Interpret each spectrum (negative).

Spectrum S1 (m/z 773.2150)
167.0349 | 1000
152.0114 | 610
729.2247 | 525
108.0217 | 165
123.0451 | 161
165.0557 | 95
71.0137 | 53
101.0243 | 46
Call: C33H41O21-; most likely C33H42O21 as [M-H]-. No structure assigned. Class: Tannins. Energy setting: 27.5.
Peak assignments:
- 71.0137 C3H3O2-
- 101.0243 C4H5O3-
- 108.0217 C6H4O2-•
- 123.0451 C7H7O2-
- 152.0114 C7H4O4-•
- 165.0557 C9H9O3-
- 167.0349 C8H7O4-
- 729.2247 C32H41O19-

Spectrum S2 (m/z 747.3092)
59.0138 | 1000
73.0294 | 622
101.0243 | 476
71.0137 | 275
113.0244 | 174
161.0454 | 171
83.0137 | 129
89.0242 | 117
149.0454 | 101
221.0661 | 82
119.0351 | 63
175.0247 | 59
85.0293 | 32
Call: Best ion formula, uncertain: C34H51O18-. Energy setting: 27.5.
Peak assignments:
- 59.0138 C2H3O2-
- 71.0137 C3H3O2-
- 73.0294 C3H5O2-
- 83.0137 C4H3O2-
- 89.0242 C3H5O3-
- 101.0243 C4H5O3-
- 113.0244 C5H5O3-
- 119.0351 C4H7O4-
- 149.0454 C5H9O5-
- 161.0454 C6H9O5-
- 175.0247 C6H7O6-
- 221.0661 C8H13O7-

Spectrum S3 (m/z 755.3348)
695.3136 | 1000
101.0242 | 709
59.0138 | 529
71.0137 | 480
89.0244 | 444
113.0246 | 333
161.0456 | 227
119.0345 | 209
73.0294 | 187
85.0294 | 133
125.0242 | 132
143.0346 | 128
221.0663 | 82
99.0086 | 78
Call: Best ion formula, uncertain: C33H55O19-. Energy setting: 27.5.
Peak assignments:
- 59.0138 C2H3O2-
- 71.0137 C3H3O2-
- 73.0294 C3H5O2-
- 85.0294 C4H5O2-
- 89.0244 C3H5O3-
- 99.0086 C4H3O3-
- 101.0242 C4H5O3-
- 113.0246 C5H5O3-
- 119.0345 C4H7O4-
- 125.0242 C6H5O3-
- 143.0346 C6H7O4-
- 161.0456 C6H9O5-
- 221.0663 C8H13O7-
- 695.3136 C31H51O17-

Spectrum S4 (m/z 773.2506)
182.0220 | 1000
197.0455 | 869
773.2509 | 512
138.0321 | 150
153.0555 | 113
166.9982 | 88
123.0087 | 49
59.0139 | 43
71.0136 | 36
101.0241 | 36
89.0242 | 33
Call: C34H45O20-; most likely C34H46O20 as [M-H]-. No structure assigned. Class: Tannins. Energy setting: 27.5.
Structure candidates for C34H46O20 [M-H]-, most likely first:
- COc1cc(C(=O)OCC2(O)COC(OC3C(OCCc4ccc(O)cc4)OC(CO)C(O)C3O)C2O)cc(OC)c1OC1OC(CO)C(O)C(O)C1O (in silico), p=0.08
- COc1cc(C(=O)OCC2(O)COC(OC3C(OCCc4ccc(O)c(O)c4)OC(CO)C(O)C3OC3OC(C)C(O)C(O)C3O)C2O)cc(OC)c1O, p=0.07
- COc1cc(C(=O)OCC2(O)COC(OC3C(OCCc4ccc(O)c(O)c4)OC(CO)C(OC4OC(C)C(O)C(O)C4O)C3O)C2O)cc(OC)c1O, p=0.05
- something else, p=0.80
Peak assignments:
- 59.0139 C2H3O2-
- 138.0321 C7H6O3-•
- 153.0555 C8H9O3-
- 182.0220 C8H6O5-•
- 197.0455 C9H9O5-
- 773.2509 precursor

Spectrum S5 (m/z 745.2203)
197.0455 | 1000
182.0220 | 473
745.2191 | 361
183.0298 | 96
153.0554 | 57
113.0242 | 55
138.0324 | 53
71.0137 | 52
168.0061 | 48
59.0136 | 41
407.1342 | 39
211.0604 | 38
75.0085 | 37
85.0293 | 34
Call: C32H41O20-; most likely C32H42O20 as [M-H]-. No structure assigned. Class: Tannins. Energy setting: 27.5.
Peak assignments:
- 59.0136 C2H3O2-
- 71.0137 C3H3O2-
- 113.0242 C5H5O3-
- 153.0554 C8H9O3-
- 182.0220 C8H6O5-•
- 183.0298 C8H7O5-
- 197.0455 C9H9O5-
- 745.2191 precursor

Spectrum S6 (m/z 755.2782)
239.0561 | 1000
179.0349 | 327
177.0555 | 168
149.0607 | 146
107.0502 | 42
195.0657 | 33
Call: C35H47O18- fits the precursor and fragments; [M-H]- of C35H48O18. Structure not assigned. Energy setting: 27.5.
Peak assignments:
- 107.0502 C7H7O-
- 149.0607 C9H9O2-
- 177.0555 C10H9O3-
- 179.0349 C9H7O4-
- 239.0561 C11H11O6-

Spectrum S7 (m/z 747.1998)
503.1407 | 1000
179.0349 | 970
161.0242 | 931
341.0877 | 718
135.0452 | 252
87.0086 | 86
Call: Best ion formula, uncertain: C31H39O21-. Energy setting: 27.5.
Peak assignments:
- 87.0086 C3H3O3-
- 135.0452 C8H7O2-
- 161.0242 C9H5O3-
- 179.0349 C9H7O4-
- 341.0877 C15H17O9-
- 503.1407 C21H27O14-

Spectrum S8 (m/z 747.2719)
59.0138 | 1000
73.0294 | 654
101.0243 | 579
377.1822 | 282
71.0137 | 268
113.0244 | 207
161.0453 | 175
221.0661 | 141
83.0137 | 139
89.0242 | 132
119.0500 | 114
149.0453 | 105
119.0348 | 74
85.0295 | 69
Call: Best ion formula, uncertain: C33H47O19-. Energy setting: 27.5.
Peak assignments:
- 59.0138 C2H3O2-
- 71.0137 C3H3O2-
- 73.0294 C3H5O2-
- 83.0137 C4H3O2-
- 85.0295 C4H5O2-
- 89.0242 C3H5O3-
- 101.0243 C4H5O3-
- 113.0244 C5H5O3-
- 119.0348 C4H7O4-
- 119.0500 C8H7O-
- 149.0453 C5H9O5-
- 161.0453 C6H9O5-
- 221.0661 C8H13O7-
- 377.1822 C17H29O9-

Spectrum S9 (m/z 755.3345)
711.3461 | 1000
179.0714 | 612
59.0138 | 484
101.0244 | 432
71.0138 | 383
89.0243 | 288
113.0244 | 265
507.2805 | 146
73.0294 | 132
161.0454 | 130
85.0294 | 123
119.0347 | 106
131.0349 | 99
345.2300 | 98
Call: The ion is best explained as C33H55O19-. Energy setting: 27.5.
Peak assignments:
- 59.0138 C2H3O2-
- 71.0138 C3H3O2-
- 73.0294 C3H5O2-
- 85.0294 C4H5O2-
- 89.0243 C3H5O3-
- 101.0244 C4H5O3-
- 113.0244 C5H5O3-
- 119.0347 C4H7O4-
- 131.0349 C5H7O4-
- 161.0454 C6H9O5-
- 179.0714 C10H11O3-
- 345.2300 C18H33O6-
- 507.2805 C24H43O11-
- 711.3461 C32H55O17-

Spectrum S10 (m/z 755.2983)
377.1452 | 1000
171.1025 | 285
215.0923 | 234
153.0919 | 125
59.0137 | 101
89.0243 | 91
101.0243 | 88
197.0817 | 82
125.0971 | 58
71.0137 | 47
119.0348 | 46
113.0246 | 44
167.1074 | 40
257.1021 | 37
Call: Best ion formula, uncertain: C32H51O20-. Energy setting: 27.5.
Peak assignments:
- 59.0137 C2H3O2-
- 71.0137 C3H3O2-
- 89.0243 C3H5O3-
- 101.0243 C4H5O3-
- 113.0246 C5H5O3-
- 119.0348 C4H7O4-
- 125.0971 C8H13O-
- 153.0919 C9H13O2-
- 167.1074 C10H15O2-
- 171.1025 C9H15O3-
- 197.0817 C10H13O4-
- 215.0923 C10H15O5-
- 377.1452 C16H25O10-

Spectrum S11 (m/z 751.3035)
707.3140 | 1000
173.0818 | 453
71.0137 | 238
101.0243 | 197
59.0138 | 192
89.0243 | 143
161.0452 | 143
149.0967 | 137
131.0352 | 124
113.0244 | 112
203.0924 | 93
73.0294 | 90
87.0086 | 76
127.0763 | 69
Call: Best ion formula, uncertain: C33H51O19-. Energy setting: 27.5.
Peak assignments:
- 59.0138 C2H3O2-
- 71.0137 C3H3O2-
- 73.0294 C3H5O2-
- 87.0086 C3H3O3-
- 89.0243 C3H5O3-
- 101.0243 C4H5O3-
- 113.0244 C5H5O3-
- 127.0763 C7H11O2-
- 131.0352 C5H7O4-
- 149.0967 C10H13O-
- 161.0452 C6H9O5-
- 173.0818 C8H13O4-
- 203.0924 C9H15O5-
- 707.3140 C32H51O17-

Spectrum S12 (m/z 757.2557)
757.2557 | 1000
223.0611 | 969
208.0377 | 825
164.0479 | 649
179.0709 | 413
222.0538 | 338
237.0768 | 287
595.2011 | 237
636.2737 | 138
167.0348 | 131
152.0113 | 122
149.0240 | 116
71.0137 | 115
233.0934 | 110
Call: C34H45O19-; most likely C34H46O19 as [M-H]-. No structure assigned. Energy setting: 27.5.
Peak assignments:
- 71.0137 C3H3O2-
- 149.0240 C8H5O3-
- 152.0113 C7H4O4-•
- 164.0479 C9H8O3-•
- 167.0348 C8H7O4-
- 179.0709 C10H11O3-
- 208.0377 C10H8O5-•
- 222.0538 C11H10O5-•
- 223.0611 C11H11O5-
- 237.0768 C12H13O5-
- 757.2557 precursor

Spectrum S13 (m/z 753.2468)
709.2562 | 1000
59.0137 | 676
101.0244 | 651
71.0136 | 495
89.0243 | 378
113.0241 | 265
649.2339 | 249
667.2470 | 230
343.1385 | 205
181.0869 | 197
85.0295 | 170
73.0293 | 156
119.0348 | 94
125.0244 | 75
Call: Best ion formula, uncertain: C31H45O21-. Energy setting: 27.5.
Peak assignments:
- 59.0137 C2H3O2-
- 71.0136 C3H3O2-
- 73.0293 C3H5O2-
- 85.0295 C4H5O2-
- 89.0243 C3H5O3-
- 101.0244 C4H5O3-
- 113.0241 C5H5O3-
- 119.0348 C4H7O4-
- 125.0244 C6H5O3-
- 181.0869 C10H13O3-
- 649.2339 C28H41O17-
- 667.2470 C28H43O18-
- 709.2562 C30H45O19-

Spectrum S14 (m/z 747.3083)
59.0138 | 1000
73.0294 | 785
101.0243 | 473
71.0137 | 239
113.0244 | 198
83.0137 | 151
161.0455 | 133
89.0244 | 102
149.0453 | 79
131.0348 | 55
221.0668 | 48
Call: Best ion formula, uncertain: C34H51O18-. Energy setting: 27.5.
Peak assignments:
- 59.0138 C2H3O2-
- 71.0137 C3H3O2-
- 73.0294 C3H5O2-
- 83.0137 C4H3O2-
- 89.0244 C3H5O3-
- 101.0243 C4H5O3-
- 113.0244 C5H5O3-
- 131.0348 C5H7O4-
- 149.0453 C5H9O5-
- 161.0455 C6H9O5-
- 221.0668 C8H13O7-

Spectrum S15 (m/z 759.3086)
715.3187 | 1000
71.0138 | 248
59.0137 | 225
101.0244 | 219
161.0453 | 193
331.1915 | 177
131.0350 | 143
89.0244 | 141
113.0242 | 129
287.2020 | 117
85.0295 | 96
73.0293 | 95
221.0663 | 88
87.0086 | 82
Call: Best ion formula, uncertain: C35H51O18-. Energy setting: 27.5.
Peak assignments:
- 59.0137 C2H3O2-
- 71.0138 C3H3O2-
- 73.0293 C3H5O2-
- 85.0295 C4H5O2-
- 87.0086 C3H3O3-
- 89.0244 C3H5O3-
- 101.0244 C4H5O3-
- 113.0242 C5H5O3-
- 131.0350 C5H7O4-
- 161.0453 C6H9O5-
- 221.0663 C8H13O7-
- 287.2020 C19H27O2-
- 331.1915 C20H27O4-
- 715.3187 C34H51O16-

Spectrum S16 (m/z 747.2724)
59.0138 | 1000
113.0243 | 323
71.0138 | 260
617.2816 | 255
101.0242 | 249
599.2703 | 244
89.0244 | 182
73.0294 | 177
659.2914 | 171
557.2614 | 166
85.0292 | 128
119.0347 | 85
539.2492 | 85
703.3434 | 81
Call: Best ion formula, uncertain: C33H47O19-. Energy setting: 27.5.
Peak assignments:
- 59.0138 C2H3O2-
- 71.0138 C3H3O2-
- 73.0294 C3H5O2-
- 85.0292 C4H5O2-
- 89.0244 C3H5O3-
- 101.0242 C4H5O3-
- 113.0243 C5H5O3-
- 119.0347 C4H7O4-
- 539.2492 C27H39O11-
- 557.2614 C27H41O12-
- 599.2703 C29H43O13-
- 617.2816 C29H45O14-
- 659.2914 C31H47O15-

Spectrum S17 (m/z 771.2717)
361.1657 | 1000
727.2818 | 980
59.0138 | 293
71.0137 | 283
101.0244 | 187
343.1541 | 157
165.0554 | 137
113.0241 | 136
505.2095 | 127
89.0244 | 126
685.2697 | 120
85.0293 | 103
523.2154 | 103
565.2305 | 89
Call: C35H47O19-; most likely C35H48O19 as [M-H]-. No structure assigned. Class: Lignan glycosides. Energy setting: 27.5.
Structure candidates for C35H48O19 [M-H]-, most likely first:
- COc1cc(CC(COC2OC(CO)C(O)C(O)C2O)C(COC2OC(COC(=O)CC(=O)O)C(O)C(O)C2O)Cc2ccc(O)c(OC)c2)ccc1O (in silico), p=0.19
- something else, p=0.81
Peak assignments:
- 59.0138 C2H3O2-
- 71.0137 C3H3O2-
- 85.0293 C4H5O2-
- 89.0244 C3H5O3-
- 101.0244 C4H5O3-
- 113.0241 C5H5O3-
- 165.0554 C9H9O3-
- 361.1657 C20H25O6-
- 505.2095 C26H33O10-
- 565.2305 C28H37O12-
- 727.2818 C34H47O17-

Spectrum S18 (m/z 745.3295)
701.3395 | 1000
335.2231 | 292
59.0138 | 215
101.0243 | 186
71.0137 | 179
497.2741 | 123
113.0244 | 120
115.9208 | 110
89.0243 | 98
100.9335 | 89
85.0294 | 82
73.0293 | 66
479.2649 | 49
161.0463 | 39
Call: C35H53O17-; most likely C35H54O17 as [M-H]-. No structure assigned. Class: Prenol lipids. Energy setting: 27.5.
Peak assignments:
- 59.0138 C2H3O2-
- 71.0137 C3H3O2-
- 73.0293 C3H5O2-
- 85.0294 C4H5O2-
- 89.0243 C3H5O3-
- 101.0243 C4H5O3-
- 113.0244 C5H5O3-
- 335.2231 C20H31O4-
- 479.2649 C26H39O8-
- 701.3395 C34H53O15-

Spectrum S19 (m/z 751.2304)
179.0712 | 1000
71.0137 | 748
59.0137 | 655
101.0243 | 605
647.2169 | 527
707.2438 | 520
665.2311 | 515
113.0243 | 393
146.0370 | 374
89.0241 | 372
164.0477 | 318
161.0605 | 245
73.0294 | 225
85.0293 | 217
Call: C31H43O21-; most likely C31H44O21 as [M-H]-. No structure assigned. Energy setting: 27.5.
Peak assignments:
- 59.0137 C2H3O2-
- 71.0137 C3H3O2-
- 73.0294 C3H5O2-
- 85.0293 C4H5O2-
- 89.0241 C3H5O3-
- 101.0243 C4H5O3-
- 113.0243 C5H5O3-
- 146.0370 C9H6O2-•
- 161.0605 C10H9O2-
- 164.0477 C9H8O3-•
- 179.0712 C10H11O3-
- 665.2311 C28H41O18-
- 707.2438 C30H43O19-

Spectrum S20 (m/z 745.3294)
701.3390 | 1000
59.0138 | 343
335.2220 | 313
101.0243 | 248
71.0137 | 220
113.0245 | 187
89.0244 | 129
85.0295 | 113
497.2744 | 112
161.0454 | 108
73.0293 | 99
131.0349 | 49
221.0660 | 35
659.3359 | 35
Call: C35H53O17-; most likely C35H54O17 as [M-H]-. No structure assigned. Class: Prenol lipids. Energy setting: 27.5.
Peak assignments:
- 59.0138 C2H3O2-
- 71.0137 C3H3O2-
- 73.0293 C3H5O2-
- 85.0295 C4H5O2-
- 89.0244 C3H5O3-
- 101.0243 C4H5O3-
- 113.0245 C5H5O3-
- 131.0349 C5H7O4-
- 161.0454 C6H9O5-
- 701.3390 C34H53O15-

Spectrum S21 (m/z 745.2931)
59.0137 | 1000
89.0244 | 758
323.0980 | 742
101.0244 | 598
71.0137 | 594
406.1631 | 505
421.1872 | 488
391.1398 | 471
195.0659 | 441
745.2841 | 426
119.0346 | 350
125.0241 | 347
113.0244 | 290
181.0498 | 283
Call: Best ion formula, uncertain: C34H49O18-. Energy setting: 27.5.
Peak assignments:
- 59.0137 C2H3O2-
- 71.0137 C3H3O2-
- 89.0244 C3H5O3-
- 101.0244 C4H5O3-
- 113.0244 C5H5O3-
- 119.0346 C4H7O4-
- 125.0241 C6H5O3-
- 195.0659 C10H11O4-
- 323.0980 C12H19O10-
- 391.1398 C20H23O8-
- 406.1631 C21H26O8-•
- 421.1872 C22H29O8-

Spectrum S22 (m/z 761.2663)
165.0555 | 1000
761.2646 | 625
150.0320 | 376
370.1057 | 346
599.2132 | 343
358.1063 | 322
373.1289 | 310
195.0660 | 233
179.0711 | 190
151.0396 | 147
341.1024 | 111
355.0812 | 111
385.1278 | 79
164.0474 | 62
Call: C37H45O17-; most likely C37H46O17 as [M-H]-. No structure assigned. Energy setting: 27.5.
Peak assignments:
- 150.0320 C8H6O3-•
- 151.0396 C8H7O3-
- 165.0555 C9H9O3-
- 179.0711 C10H11O3-
- 195.0660 C10H11O4-
- 358.1063 C19H18O7-•
- 370.1057 C20H18O7-•
- 373.1289 C20H21O7-
- 599.2132 C31H35O12-
- 761.2646 precursor

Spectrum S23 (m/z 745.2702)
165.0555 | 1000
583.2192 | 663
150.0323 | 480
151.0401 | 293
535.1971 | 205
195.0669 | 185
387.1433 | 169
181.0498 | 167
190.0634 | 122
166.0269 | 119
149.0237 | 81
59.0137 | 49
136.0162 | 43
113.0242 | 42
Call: C37H45O16-; most likely C37H46O16 as [M-H]-. No structure assigned. Class: Lignan glycosides. Energy setting: 27.5.
Peak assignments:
- 59.0137 C2H3O2-
- 113.0242 C5H5O3-
- 149.0237 C8H5O3-
- 150.0323 C8H6O3-•
- 151.0401 C8H7O3-
- 165.0555 C9H9O3-
- 166.0269 C8H6O4-•
- 190.0634 C11H10O3-•
- 195.0669 C10H11O4-
- 535.1971 C30H31O9-
- 583.2192 C31H35O11-

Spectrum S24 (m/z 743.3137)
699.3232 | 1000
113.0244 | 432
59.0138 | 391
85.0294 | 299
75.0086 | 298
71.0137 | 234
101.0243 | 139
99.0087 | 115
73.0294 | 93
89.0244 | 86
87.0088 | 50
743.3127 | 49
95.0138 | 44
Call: C35H51O17-; most likely C35H52O17 as [M-H]-. No structure assigned. Energy setting: 27.5.
Peak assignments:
- 59.0138 C2H3O2-
- 71.0137 C3H3O2-
- 73.0294 C3H5O2-
- 75.0086 C2H3O3-
- 85.0294 C4H5O2-
- 87.0088 C3H3O3-
- 89.0244 C3H5O3-
- 95.0138 C5H3O2-
- 99.0087 C4H3O3-
- 101.0243 C4H5O3-
- 113.0244 C5H5O3-
- 699.3232 C34H51O15-
- 743.3127 precursor

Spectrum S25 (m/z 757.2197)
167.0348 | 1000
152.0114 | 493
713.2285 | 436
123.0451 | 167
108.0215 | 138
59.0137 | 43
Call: C33H41O20-; most likely C33H42O20 as [M-H]-. No structure assigned. Class: Tannins. Energy setting: 27.5.
Peak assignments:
- 59.0137 C2H3O2-
- 108.0215 C6H4O2-•
- 123.0451 C7H7O2-
- 152.0114 C7H4O4-•
- 167.0348 C8H7O4-

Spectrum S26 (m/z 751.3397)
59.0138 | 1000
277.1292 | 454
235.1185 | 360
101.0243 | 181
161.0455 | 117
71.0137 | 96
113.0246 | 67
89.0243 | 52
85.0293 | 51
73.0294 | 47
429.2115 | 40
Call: Best ion formula, uncertain: C34H55O18-. Energy setting: 27.5.
Peak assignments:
- 59.0138 C2H3O2-
- 71.0137 C3H3O2-
- 73.0294 C3H5O2-
- 85.0293 C4H5O2-
- 89.0243 C3H5O3-
- 101.0243 C4H5O3-
- 113.0246 C5H5O3-
- 161.0455 C6H9O5-
- 235.1185 C10H19O6-
- 277.1292 C12H21O7-

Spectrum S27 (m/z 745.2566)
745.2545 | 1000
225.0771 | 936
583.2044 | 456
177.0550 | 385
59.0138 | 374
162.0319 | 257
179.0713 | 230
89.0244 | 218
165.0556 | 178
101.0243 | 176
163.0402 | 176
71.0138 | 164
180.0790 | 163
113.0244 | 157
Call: C33H45O19-; most likely C33H46O19 as [M-H]-. No structure assigned. Energy setting: 27.5.
Peak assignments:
- 59.0138 C2H3O2-
- 71.0138 C3H3O2-
- 89.0244 C3H5O3-
- 101.0243 C4H5O3-
- 113.0244 C5H5O3-
- 162.0319 C9H6O3-•
- 163.0402 C9H7O3-
- 165.0556 C9H9O3-
- 179.0713 C10H11O3-
- 180.0790 C10H12O3-•
- 225.0771 C11H13O5-
- 583.2044 C27H35O14-
- 745.2545 precursor

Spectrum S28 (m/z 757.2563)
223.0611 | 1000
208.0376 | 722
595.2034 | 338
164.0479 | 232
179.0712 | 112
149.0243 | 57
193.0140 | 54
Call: C34H45O19-; most likely C34H46O19 as [M-H]-. No structure assigned. Energy setting: 27.5.
Peak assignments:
- 149.0243 C8H5O3-
- 164.0479 C9H8O3-•
- 179.0712 C10H11O3-
- 193.0140 C9H5O5-
- 208.0376 C10H8O5-•
- 223.0611 C11H11O5-
- 595.2034 C28H35O14-

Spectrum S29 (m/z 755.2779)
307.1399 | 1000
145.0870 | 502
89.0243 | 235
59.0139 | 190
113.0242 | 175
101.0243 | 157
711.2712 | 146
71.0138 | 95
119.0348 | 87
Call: Best ion formula, uncertain: C35H47O18-. Energy setting: 27.5.
Peak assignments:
- 59.0139 C2H3O2-
- 71.0138 C3H3O2-
- 89.0243 C3H5O3-
- 101.0243 C4H5O3-
- 113.0242 C5H5O3-
- 119.0348 C4H7O4-
- 145.0870 C7H13O3-
- 307.1399 C13H23O8-

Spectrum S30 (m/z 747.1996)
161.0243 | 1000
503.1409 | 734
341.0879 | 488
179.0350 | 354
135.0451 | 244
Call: Best ion formula, uncertain: C31H39O21-. Energy setting: 27.5.
Peak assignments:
- 135.0451 C8H7O2-
- 161.0243 C9H5O3-
- 179.0350 C9H7O4-
- 341.0879 C15H17O9-
- 503.1409 C21H27O14-

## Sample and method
Study organism: Selaginella moellendorffii
Acquired on: Q Exactive
Project: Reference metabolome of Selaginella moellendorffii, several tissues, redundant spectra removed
